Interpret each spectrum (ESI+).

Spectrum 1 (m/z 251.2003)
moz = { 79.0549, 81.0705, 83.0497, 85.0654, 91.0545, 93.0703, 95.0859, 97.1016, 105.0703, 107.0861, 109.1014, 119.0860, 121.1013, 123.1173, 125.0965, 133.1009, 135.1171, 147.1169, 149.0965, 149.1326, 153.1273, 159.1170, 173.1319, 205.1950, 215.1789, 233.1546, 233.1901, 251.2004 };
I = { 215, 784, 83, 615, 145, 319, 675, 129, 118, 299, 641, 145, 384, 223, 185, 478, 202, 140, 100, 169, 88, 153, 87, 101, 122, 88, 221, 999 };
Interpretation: The ion is C16H27O2+. Elutes at 269 s.

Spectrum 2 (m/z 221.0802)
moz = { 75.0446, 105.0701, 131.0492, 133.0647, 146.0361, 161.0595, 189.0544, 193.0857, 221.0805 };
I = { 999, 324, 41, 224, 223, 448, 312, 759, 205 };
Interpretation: The ion is C12H13O4+. Elutes at 263 s.

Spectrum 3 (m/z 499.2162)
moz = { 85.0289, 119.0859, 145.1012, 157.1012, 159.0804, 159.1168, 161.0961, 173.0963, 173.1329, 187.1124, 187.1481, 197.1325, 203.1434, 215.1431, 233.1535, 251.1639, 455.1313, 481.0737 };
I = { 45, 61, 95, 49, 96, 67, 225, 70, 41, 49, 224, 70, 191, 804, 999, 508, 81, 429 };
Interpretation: Ion C24H35O11+, likely [M+H]+ of C24H34O11; structure open. Class: Prenol lipids. Elutes at 237 s.

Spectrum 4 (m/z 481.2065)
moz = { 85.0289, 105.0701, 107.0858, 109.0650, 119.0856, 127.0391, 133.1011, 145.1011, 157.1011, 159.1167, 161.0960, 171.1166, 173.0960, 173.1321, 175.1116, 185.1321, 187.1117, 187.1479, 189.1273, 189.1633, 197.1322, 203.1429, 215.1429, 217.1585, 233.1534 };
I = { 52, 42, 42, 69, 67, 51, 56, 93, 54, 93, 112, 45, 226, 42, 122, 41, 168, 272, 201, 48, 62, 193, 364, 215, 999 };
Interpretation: The ion is C24H33O10+. Class: Prenol lipids. Elutes at 247 s.

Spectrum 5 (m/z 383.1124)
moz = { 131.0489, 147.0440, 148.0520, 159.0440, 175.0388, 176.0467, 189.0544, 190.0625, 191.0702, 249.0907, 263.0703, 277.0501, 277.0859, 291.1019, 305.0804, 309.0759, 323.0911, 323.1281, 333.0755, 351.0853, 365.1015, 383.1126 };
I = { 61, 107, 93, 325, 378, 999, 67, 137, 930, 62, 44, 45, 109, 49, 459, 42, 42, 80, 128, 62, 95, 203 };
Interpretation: The ion is C21H19O7+. Elutes at 249 s.

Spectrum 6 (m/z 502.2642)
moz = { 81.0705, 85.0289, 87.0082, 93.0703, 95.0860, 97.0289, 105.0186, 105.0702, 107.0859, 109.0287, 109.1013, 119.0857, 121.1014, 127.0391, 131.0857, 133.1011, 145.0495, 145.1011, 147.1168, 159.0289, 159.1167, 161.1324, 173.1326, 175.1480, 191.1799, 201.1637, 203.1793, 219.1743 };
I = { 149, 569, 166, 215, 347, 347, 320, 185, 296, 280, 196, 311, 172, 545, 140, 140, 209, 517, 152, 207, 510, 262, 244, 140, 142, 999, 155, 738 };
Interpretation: Ion C24H40NO10+, likely [M+NH4]+ of C24H36O10; structure open. Class: Prenol lipids. Elutes at 261 s.

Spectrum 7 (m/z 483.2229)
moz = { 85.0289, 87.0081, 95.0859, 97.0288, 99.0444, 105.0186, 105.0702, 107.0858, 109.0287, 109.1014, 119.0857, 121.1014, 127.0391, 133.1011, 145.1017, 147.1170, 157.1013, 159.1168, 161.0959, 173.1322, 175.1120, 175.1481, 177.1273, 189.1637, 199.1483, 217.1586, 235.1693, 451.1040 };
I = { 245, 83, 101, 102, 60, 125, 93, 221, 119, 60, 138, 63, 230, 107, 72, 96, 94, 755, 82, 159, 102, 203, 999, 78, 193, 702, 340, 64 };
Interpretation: The ion is C24H35O10+. Elutes at 236 s.

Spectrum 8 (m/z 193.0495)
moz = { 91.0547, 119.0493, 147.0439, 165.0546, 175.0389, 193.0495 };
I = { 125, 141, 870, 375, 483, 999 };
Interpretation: The ion is C10H9O4+. Elutes at 245 s.

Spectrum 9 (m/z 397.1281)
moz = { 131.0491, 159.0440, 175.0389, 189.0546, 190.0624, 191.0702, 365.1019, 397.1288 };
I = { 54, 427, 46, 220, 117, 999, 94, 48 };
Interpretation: The ion is C22H21O7+. Elutes at 259 s.

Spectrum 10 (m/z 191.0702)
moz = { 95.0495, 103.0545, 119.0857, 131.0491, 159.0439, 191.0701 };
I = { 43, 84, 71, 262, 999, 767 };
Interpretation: The ion is C11H11O3+. Elutes at 246 s.

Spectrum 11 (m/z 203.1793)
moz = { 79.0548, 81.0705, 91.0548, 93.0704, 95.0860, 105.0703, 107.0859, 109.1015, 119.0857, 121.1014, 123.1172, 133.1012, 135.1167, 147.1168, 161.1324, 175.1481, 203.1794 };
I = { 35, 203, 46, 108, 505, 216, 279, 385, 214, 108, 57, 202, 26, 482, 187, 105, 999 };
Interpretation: The ion is C15H23+. Elutes at 242 s.

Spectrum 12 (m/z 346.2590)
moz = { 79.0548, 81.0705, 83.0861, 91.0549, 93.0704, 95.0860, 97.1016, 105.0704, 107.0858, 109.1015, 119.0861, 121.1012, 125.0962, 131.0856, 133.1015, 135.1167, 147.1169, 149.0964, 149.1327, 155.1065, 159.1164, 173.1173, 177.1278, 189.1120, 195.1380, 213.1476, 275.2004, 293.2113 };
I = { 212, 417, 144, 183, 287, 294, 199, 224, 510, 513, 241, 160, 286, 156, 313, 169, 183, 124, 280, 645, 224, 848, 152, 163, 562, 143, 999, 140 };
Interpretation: Ion C18H36NO5+, likely [M+NH4]+ of C18H32O5; structure open. Class: Fatty Acyls. Elutes at 254 s.

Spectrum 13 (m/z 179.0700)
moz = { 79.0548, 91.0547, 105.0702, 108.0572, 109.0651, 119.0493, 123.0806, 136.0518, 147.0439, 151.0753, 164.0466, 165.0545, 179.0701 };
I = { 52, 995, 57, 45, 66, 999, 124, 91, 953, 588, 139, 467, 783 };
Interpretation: The ion is C10H11O3+. Elutes at 263 s.

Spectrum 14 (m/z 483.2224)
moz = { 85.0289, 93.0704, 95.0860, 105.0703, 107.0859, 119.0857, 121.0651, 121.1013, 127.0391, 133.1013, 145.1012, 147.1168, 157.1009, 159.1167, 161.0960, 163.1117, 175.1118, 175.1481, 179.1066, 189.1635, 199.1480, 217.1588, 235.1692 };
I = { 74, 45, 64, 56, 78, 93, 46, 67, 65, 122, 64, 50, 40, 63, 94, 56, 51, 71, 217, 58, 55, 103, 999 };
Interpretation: The ion is C24H35O10+. Elutes at 259 s.

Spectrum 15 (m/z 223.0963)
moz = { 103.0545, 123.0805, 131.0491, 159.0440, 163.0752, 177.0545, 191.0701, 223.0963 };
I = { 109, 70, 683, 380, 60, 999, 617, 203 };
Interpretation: The ion is C12H15O4+. Elutes at 248 s.

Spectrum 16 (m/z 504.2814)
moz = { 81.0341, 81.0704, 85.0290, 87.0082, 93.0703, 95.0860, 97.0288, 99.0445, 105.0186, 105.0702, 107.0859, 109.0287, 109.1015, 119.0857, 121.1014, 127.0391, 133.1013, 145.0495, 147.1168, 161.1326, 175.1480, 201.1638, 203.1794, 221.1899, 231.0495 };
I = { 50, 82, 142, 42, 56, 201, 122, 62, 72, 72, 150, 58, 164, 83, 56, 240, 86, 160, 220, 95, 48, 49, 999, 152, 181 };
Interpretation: Ion C24H42NO10+, likely [M+NH4]+ of C24H38O10; structure open. Elutes at 245 s.

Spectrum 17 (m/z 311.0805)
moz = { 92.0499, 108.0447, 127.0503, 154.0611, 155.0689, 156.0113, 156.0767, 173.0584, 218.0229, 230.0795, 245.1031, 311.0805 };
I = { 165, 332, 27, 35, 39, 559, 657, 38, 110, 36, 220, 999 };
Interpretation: Neutral formula C12H14N4O4S ([M+H]+); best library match Sulfadimethoxine, SMILES COc1cc(NS(=O)(=O)c2ccc(N)cc2)nc(OC)n1. The isomer Sulfadoxine (COc1ncnc(NS(=O)(=O)c2ccc(N)cc2)c1OC) fits about as well. Belongs to Benzene and substituted derivatives. Elutes at 244 s.

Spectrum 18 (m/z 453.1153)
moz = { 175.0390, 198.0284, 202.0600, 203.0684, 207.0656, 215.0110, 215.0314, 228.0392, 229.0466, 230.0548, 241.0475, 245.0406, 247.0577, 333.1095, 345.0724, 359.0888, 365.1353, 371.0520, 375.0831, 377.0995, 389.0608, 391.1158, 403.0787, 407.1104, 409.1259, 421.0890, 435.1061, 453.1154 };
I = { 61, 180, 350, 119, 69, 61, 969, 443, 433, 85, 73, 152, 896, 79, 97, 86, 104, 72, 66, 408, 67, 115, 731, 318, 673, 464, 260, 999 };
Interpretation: Ion C22H22NaO9+, likely [M+Na]+ of C22H22O9; structure open. Elutes at 260 s.

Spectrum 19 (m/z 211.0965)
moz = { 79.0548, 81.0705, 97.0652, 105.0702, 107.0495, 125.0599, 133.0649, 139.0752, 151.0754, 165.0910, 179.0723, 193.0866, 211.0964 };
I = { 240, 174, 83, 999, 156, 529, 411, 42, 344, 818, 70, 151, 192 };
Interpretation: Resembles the [M+H]+ spectrum of 1-acetyl-2,4-dimethoxybenzene (COc1ccc(C(C)=O)c(OC)c1, m/z 181.0859); the precursor differs by +CH2O. (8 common, 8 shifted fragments) That gives C11H14O4 ([M+H]+). The scaffold is a hypothesis. Elutes at 237 s.

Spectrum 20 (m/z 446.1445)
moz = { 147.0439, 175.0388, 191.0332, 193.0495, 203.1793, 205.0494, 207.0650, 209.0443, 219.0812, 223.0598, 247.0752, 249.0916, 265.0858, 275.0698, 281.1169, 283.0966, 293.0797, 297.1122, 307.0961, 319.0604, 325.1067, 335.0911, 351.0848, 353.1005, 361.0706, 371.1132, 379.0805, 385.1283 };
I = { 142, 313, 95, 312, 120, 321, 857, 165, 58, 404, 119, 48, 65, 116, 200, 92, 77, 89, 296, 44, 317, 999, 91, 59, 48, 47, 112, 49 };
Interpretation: Ion C22H24NO9+, likely [M+NH4]+ of C22H20O9; structure open. Elutes at 250 s.

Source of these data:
Sample origin: Stachytarpheta cayennensis
Mass spectrometer: Q Exactive
This injection: material: plant; latitude and longitude as deposited: 21.63 N, 158.04 W; extract: methanol-water (4:1); method: C18 reverse phase, positive mode, Q Exactive
Study: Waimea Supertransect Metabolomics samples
